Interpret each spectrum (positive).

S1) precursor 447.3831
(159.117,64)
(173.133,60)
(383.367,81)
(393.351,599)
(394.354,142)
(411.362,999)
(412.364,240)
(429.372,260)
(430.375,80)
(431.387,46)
Likely formula C29H50O3 ([M+H]+, ion C29H51O3+). Likely class: Steroids and steroid derivatives. Eluted at 15.1 min.

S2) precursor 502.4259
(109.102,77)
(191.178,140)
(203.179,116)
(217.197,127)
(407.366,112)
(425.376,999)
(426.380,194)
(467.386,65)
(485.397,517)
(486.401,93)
Likely formula C32H52O3 ([M+NH4]+, ion C32H56NO3+). Eluted at 15.1 min.

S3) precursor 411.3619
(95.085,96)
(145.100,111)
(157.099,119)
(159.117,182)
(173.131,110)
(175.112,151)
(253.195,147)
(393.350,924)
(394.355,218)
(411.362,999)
Ion formula C29H47O+; adduct and structure open. Likely class: Steroids and steroid derivatives. Eluted at 15.0 min.

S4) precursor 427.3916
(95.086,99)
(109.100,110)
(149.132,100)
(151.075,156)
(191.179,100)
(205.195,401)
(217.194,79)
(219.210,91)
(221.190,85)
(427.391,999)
Likely formula C30H50O ([M+H]+, ion C30H51O+). Eluted at 14.9 min.

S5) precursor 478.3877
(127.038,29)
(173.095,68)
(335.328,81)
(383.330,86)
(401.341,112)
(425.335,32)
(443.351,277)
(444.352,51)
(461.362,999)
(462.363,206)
Likely formula C29H48O4 ([M+NH4]+, ion C29H52NO4+). Eluted at 14.9 min.

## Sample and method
Sample origin: Euphorbia hirta
Instrument: Maxis II q-TOF
Preparation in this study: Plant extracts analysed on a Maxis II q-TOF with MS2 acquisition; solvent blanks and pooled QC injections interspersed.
Data set: Various plant parts
Keywords: Euphorbia, LC-MS
Repository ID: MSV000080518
